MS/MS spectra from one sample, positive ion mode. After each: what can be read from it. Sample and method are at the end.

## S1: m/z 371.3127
TALL | 129.0537 [C6H9O3+]	101.0593 [C5H9O2+]	147.0640 [C6H11O4+]	111.0435 [C6H7O2+]
MEDIUM | 71.0857 [C5H11+]	91.0571	57.0703 [C4H9+ from *CCCC]
SHORT | 83.0490 [C5H7O+]	130.0573	98.9836	285.0080	55.0548 [C4H7+]	112.0469	143.0691	148.0673	102.0627	73.0469	286.0078	161.0797	92.0439	303.0158	213.7685
Call: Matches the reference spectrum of Di(2-ethylhexyl) adipate. Formula C22H42O4, ion [M+H]+, structure C(CC)CC(CC)COC(=O)CCCCC(=O)OCC(CC)CCCC. A positional isomer or stereoisomer could give the same spectrum. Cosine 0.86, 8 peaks. Retention 1.6 min.

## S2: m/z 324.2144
TALL | 59.0495 [C3H7O+]	87.0439 [C4H7O2+]	115.0746 [C6H11O2+]
MEDIUM | 149.0222 [C8H5O3+ (C10H25NO lost)]	97.0647 [C6H9O+]	101.0593 [C5H9O2+]	117.0903 [C6H13O2+]
SHORT | 57.0338 [C3H5O+]	98.9839	69.0700 [C5H9+]	71.0854 [C5H11+]	83.0857 [C6H11+]	57.0704 [C4H9+]	56.0851	85.1210	83.1094
Call: Ion formula C18H30NO4+; adduct and structure open. (p = 1.00). Retention 1.6 min.

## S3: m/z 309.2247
TALL | 59.0495 [C3H7O+]	101.0594 [C5H9O2+]
MEDIUM | 115.0746 [C6H11O2+ (C9H22O4 lost)]	117.0903 [C6H13O2+ (C9H20O4 lost)]
SHORT | 87.0439 [C4H7O2+]	239.0927	57.0338 [C3H5O+]	97.0643 [C6H9O+]	57.0704	149.0222	69.0699	98.9840	60.0529	95.0848	206.1811	102.0623	81.0698	225.0412	71.0856	100.0750	109.1007	105.0690
Call: C15H33O6+; most likely C15H32O6 as [M+H]+. No structure assigned. (p = 0.98). Retention 1.6 min.
Chance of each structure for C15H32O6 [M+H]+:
  8% PPG (5), CC(O)COC(C)COC(C)COC(C)COC(C)CO
  4% CC(O)COC(C)COCC(C)OCC(C)OCC(C)O
  88% something else

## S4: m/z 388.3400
TALL | 129.0537 [C6H9O3+]	147.0639 [C6H11O4+]
MEDIUM | 111.0435 [C6H7O2+]
SHORT | 149.0221	340.8177	222.7878	130.0568	112.0469
Call: Di(2-ethylhexyl) adipate, CCCCC(CC)COC(=O)CCCCC(=O)OCC(CC)CCCC or a close isomer (C22H42O4, [M+NH4]+). (p = 0.92). Retention 1.7 min.
Chance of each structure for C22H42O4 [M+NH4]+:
  45% Di(2-ethylhexyl) adipate, CCCCC(CC)COC(=O)CCCCC(=O)OCC(CC)CCCC
  55% something else

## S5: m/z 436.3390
TALL | 149.0222 [C8H5O3+]
MEDIUM | 71.0859 [C5H11+]	57.0702 [C4H9+]
SHORT | 167.0327 [C8H7O4+]	150.0254	101.0594 [C5H9O2+]	93.0366	117.0724	85.1010	92.0438	401.4864	95.0155	159.9113	113.8696	56.9482
Call: C26H46NO4+; most likely C26H42O4 as [M+NH4]+. No structure assigned. (p = 0.90). Retention 1.7 min.
Chance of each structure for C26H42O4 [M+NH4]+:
  11% Dinonyl phthalate, CCCCCCCCCOC(=O)c1ccccc1C(=O)OCCCCCCCCC
  5% Octyl decyl phthalate, CCCCCCCCCCOC(=O)c1ccccc1C(=O)OCCCCCCCC
  4% 1-O-heptyl 2-O-undecyl benzene-1,2-dicarboxylate, CCCCCCCCCCCOC(=O)c1ccccc1C(=O)OCCCCCCC
  3% bis(2-ethylheptyl) benzene-1,2-dicarboxylate, CCCCCC(CC)COC(=O)c1ccccc1C(=O)OCC(CC)CCCCC
  77% something else

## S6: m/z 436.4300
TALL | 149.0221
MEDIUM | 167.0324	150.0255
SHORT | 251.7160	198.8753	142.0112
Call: Unassigned. Retention 1.8 min.

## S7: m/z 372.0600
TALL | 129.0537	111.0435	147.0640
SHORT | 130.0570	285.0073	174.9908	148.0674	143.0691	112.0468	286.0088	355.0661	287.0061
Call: Unassigned. Retention 1.8 min.

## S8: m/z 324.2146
TALL | 59.0495 [C3H7O+]	87.0438 [C4H7O2+]	115.0748 [C6H11O2+]
MEDIUM | 149.0221 [C8H5O3+ (C10H25NO lost)]	101.0592 [C5H9O2+]	97.0645 [C6H9O+]
SHORT | 98.9838	117.0906 [C6H13O2+]	57.0338 [C3H5O+]	57.0702 [C4H9+]	69.0700 [C5H9+]	83.0852 [C6H11+]	87.0805	88.0470	210.8804	144.1868	198.9229
Call: Ion formula C18H30NO4+; adduct and structure open. (p = 1.00). Retention 2.0 min.

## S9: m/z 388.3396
TALL | 129.0537 [C6H9O3+]	147.0640 [C6H11O4+]
MEDIUM | 111.0435 [C6H7O2+]	101.0593 [C5H9O2+]	71.0858 [C5H11+]	149.0222	57.0703 [C4H9+]
SHORT | 69.0701	304.9912	159.1889	79.9424	146.9043
Call: Ion formula C22H46NO4+; adduct and structure open. (p = 1.00). Retention 2.0 min.

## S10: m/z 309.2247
TALL | 59.0495 [C3H7O+]	101.0594 [C5H9O2+]
MEDIUM | 87.0441 [C4H7O2+]	57.0339 [C3H5O+]	117.0905 [C6H13O2+ (C9H20O4 lost)]
SHORT | 115.0744 [C6H11O2+ (C9H22O4 lost)]	98.9838	239.0926	149.0224	57.0704 [C4H9+]	97.0645	92.0448	60.0529	69.0702	102.0630	97.1010	171.0125	67.0543	91.0580	71.0858	85.1012	89.0598
Call: C15H33O6+; most likely C15H32O6 as [M+H]+. No structure assigned. (p = 0.98). Retention 2.2 min.
Chance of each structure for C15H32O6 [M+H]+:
  8% PPG (5), CC(O)COC(C)COC(C)COC(C)COC(C)CO
  4% CC(O)COC(C)COCC(C)OCC(C)OCC(C)O
  88% something else

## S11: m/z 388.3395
TALL | 129.0538 [C6H9O3+]	147.0639 [C6H11O4+]	101.0592 [C5H9O2+]	111.0435 [C6H7O2+]
MEDIUM | 71.0858 [C5H11+]	57.0703 [C4H9+]
SHORT | 149.0225	340.8180	349.1861	148.0671	166.9018	167.0538	55.0547	57.0730	112.8795
Call: Ion formula C22H46NO4+; adduct and structure open. (p = 1.00). Retention 2.4 min.

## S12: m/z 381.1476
TALL | 132.0646 [C5H10NO3+]	160.0591 [C6H10NO4+ from *CCN(CC(=O)O)CC(=O)O]	70.0654 [C4H8N+]
MEDIUM | 114.0544 [C5H8NO2+]	72.0809 [C4H10N+]	86.0599 [C4H8NO+]	114.0907 [C6H12NO+]	116.1063 [C6H14NO+]
SHORT | 88.0392 [C3H6NO2+]	161.0626	134.1165 [C6H16NO2+]	58.0655 [C3H8N+]	133.0683	74.0601 [C3H8NO+]	291.1532 [C12H23N2O6+ (C2H2O4 lost)]	116.0699 [C5H10NO2+]	176.0903 [C7H14NO4+]	102.0548 [C4H8NO2+]	71.0686	178.1058 [C7H16NO4+]	115.0578	56.0500 [C3H6N+]
Call: Level 2: EGTA | C14H24N2O10 | [M+H]+ | O=C(O)CN(CCOCCOCCN(CC(=O)O)CC(=O)O)CC(=O)O. Retention 2.8 min.

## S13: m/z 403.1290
TALL | 345.1240 [C12H22N2NaO8+ (C2H2O2 lost)]	403.1291 [C14H24N2NaO10+ (precursor)]
MEDIUM | 346.1269	301.1338	244.0771 [C8H15NNaO6+ (C6H9NO4 lost)]	200.0512 [C6H11NNaO5+]
SHORT | 299.1187 [C11H20N2NaO6+ (C3H4O4 lost)]	287.1186 [C10H20N2NaO6+ (C4H4O4 lost)]	70.0654 [C4H8N+]	313.1336	359.1399 [C13H24N2NaO8+ (CO2 lost)]	257.1454 [C10H22N2NaO4+ (C4H2O6 lost)]	347.1287	114.0908 [C6H12NO+]	211.1401 [C9H20N2NaO2+ (C5H4O8 lost)]	225.1561 [C10H22N2NaO2+ (C4H2O8 lost)]	226.0661	80.9479	315.1489	302.1388	213.0597 [C6H13O8+ (C8H11N2NaO2 lost)]	288.1234
Call: [M+Na]+, C14H24N2O10, O=C(O)CN(CCOCCOCCN(CC(=O)O)CC(=O)O)CC(=O)O, EGTA [level 2]. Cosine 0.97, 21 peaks. Retention 2.8 min.

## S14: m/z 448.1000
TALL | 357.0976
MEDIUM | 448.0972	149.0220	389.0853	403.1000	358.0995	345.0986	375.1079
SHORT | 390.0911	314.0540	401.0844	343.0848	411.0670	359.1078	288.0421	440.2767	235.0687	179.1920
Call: No confident match or formula. Retention 2.9 min.

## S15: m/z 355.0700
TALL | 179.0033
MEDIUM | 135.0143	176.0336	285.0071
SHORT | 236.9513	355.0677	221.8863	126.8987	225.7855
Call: Unknown. Retention 2.9 min.

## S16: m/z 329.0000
TALL | 98.9838 [C2H4KO2+]
MEDIUM | 174.9908
SHORT | 176.9879 [C6H6KN2S+ (C4H8O4S lost)]	285.0071	116.9939	96.9216	268.9752	327.1744
Call: C10H14KN2O4S2+; most likely C10H14N2O4S2 as [M+K]+. No structure assigned. (p = 1.00). Retention 3.0 min.

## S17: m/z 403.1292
TALL | 403.1288 [C14H24N2NaO10+ (precursor)]	345.1236 [C12H22N2NaO8+ (C2H2O2 lost)]
MEDIUM | 346.1259	301.1343 [C11H22N2NaO6+ (C3H2O4 lost)]	200.0512 [C6H11NNaO5+]	299.1183 [C11H20N2NaO6+ (C3H4O4 lost)]	244.0770 [C8H15NNaO6+ (C6H9NO4 lost)]	70.0654 [C4H8N+]
SHORT | 80.9479	287.1188 [C10H20N2NaO6+ (C4H4O4 lost)]	82.9445	359.1398 [C13H24N2NaO8+ (CO2 lost)]	353.7994	149.0220 [C8H5O3+]	338.2095	245.0821	351.9749	206.1852	88.0622	136.9644	225.1562 [C10H22N2NaO2+ (C4H2O8 lost)]
Call: Level 2: EGTA | C14H24N2O10 | [M+Na]+ | O=C(O)CN(CCOCCOCCN(CC(=O)O)CC(=O)O)CC(=O)O. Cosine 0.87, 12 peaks. Retention 3.2 min.

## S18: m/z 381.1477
TALL | 160.0591 [C6H10NO4+ from *CCN(CC(=O)O)CC(=O)O]	132.0646 [C5H10NO3+]	70.0653 [C4H8N+]
MEDIUM | 114.0543 [C5H8NO2+]	72.0809 [C4H10N+]	114.0906 [C6H12NO+]	86.0600 [C4H8NO+]	116.1064 [C6H14NO+]
SHORT | 88.0392 [C3H6NO2+]	101.0594	58.0656 [C3H8N+]	161.0623	134.1164 [C6H16NO2+]	176.0902 [C7H14NO4+]	133.0680	116.0701 [C5H10NO2+]	291.1518	102.0545 [C4H8NO2+]	87.0438	74.0601 [C3H8NO+]	56.0498 [C3H6N+]	71.0686
Call: [M+H]+ of EGTA (C14H24N2O10); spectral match. O=C(O)CN(CCOCCOCCN(CC(=O)O)CC(=O)O)CC(=O)O A positional isomer or stereoisomer could give the same spectrum. Retention 3.4 min.

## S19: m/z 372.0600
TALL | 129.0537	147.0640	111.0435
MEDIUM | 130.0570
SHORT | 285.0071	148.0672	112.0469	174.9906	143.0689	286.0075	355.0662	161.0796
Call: No annotation. Retention 7.1 min.

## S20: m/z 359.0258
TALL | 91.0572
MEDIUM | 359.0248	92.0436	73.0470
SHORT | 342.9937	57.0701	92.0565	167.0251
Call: No confident match or formula. Retention 8.2 min.

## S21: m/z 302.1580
TALL | 146.0801 [C6H12NO3+ (C8H12O3 lost)]	284.1470 [C14H22NO5+ (H2O lost)]
MEDIUM | 113.0592 [C6H9O2+ (C8H15NO4 lost)]	89.0595 [C4H9O2+]	104.0703 [C4H10NO2+ (C10H14O4 lost)]	111.0800 [C7H11O+ (C7H13NO5 lost)]	266.1365 [C14H20NO4+ (2 H2O lost)]	128.0698 [C6H10NO2+ (C8H14O4 lost)]	139.0741 [C8H11O2+ (C6H13NO4 lost)]	285.1508
SHORT | 153.0904 [C9H13O2+ (C5H11NO4 lost)]	236.1263 [C13H18NO3+ (CH6O3 lost)]	83.0855 [C6H11+]	56.0499 [C3H6N+]	92.0451	228.0852 [C10H14NO5+ (C4H10O lost)]	72.0444 [C3H6NO+]	71.0858 [C5H11+]	57.0704	125.0956	121.1009	226.8935
Call: C14H24NO6+; most likely C14H23NO6 as [M+H]+. No structure assigned. (p = 0.94). Retention 10.3 min.
Chance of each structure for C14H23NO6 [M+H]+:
  15% CC1C(CO)=CC(NC2C(O)CC3OCC2O3)C(O)C1O
  85% something else

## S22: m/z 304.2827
TALL | 304.2817 [C17H38NO3+ (precursor)]	286.2713 [C17H36NO2+ (H2O lost)]
MEDIUM | 113.0591 [C6H9O2+ (C11H29NO lost)]	106.0857 [C4H12NO2+ (C13H26O lost)]	118.0854 [C5H12NO2+ (C12H26O lost)]
SHORT | 287.2749	92.0382	284.2560	69.0700 [C5H9+]	57.0703 [C4H9+]	212.9491	302.2668	88.0755 [C4H10NO+]	111.1167 [C8H15+ (C9H23NO3 lost)]	268.2607 [C17H34NO+ (2 H2O lost)]	102.0904 [C5H12NO+]	267.7770
Call: Ion formula C17H38NO3+; adduct and structure open. (p = 0.99). Retention 11.0 min.

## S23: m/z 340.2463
TALL | 219.1726 [C15H23O+ (C4H11NO3 lost)]
MEDIUM | 91.0572	122.0806 [C4H12NO3+]	101.0593 [C5H9O2+]	104.0702 [C4H10NO2+]	220.1761
SHORT | 59.0495 [C3H7O+]	285.0058	87.0441	73.0472	57.0702	212.8230	280.1509	109.1010
Call: C19H34NO4+; most likely C19H33NO4 as [M+H]+. No structure assigned. (p = 0.95). Retention 11.2 min.
Chance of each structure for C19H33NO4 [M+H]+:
  15% CC(C)(C)c1cc(CNC(CO)(CO)CO)cc(C(C)(C)C)c1O (in silico)
  5% CC(C)(C)c1cc(C[N+]([O-])(CCO)CCO)cc(C(C)(C)C)c1O (in silico)
  80% something else

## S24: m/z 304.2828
TALL | 286.2719 [C17H36NO2+ (H2O lost)]	304.2827 [C17H38NO3+ (precursor)]	113.0591 [C6H9O2+ (C11H29NO lost)]
MEDIUM | 106.0859 [C4H12NO2+ (C13H26O lost)]	118.0855 [C5H12NO2+ (C12H26O lost)]	69.0700 [C5H9+]	302.2664	212.9492
SHORT | 88.0755 [C4H10NO+]	287.2740	83.0856 [C6H11+]	111.1160 [C8H15+ (C9H23NO3 lost)]	97.1006 [C7H13+]	113.0953 [C7H13O+ (C10H25NO2 lost)]	157.8234	85.1010 [C6H13+]	95.0851 [C7H11+]	183.7939	57.0702 [C4H9+]	71.0859 [C5H11+]	81.0697 [C6H9+]	62.0131
Call: Ion formula C17H38NO3+; adduct and structure open. (p = 0.99). Retention 11.4 min.

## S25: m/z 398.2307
TALL | 225.0888 [C15H13O2+ (C9H19NO2 lost)]
MEDIUM | 101.0593 [C5H9O2+]	226.0921	267.1356 [C18H19O2+ (C6H13NO2 lost)]	92.0443
SHORT | 87.0438 [C4H7O2+]	224.0816	59.0495 [C3H7O+]	374.1525	73.0285 [C3H5O2+]
Call: Ion formula C24H32NO4+; adduct and structure open. (p = 0.96). Retention 12.3 min.

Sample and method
Species: Theonella swinhoei
Acquired on: Q Exactive
Study design: Extracts of whole Theonella swinhoei (yellow chemotype) sponge were compared with two Entotheonella-enriched cell fractions obtained by differential centrifugation. The aim is to link the sponge's polyketides and modified peptides to the Entotheonella symbiont.
This injection: strain: yellow chemotype
Study: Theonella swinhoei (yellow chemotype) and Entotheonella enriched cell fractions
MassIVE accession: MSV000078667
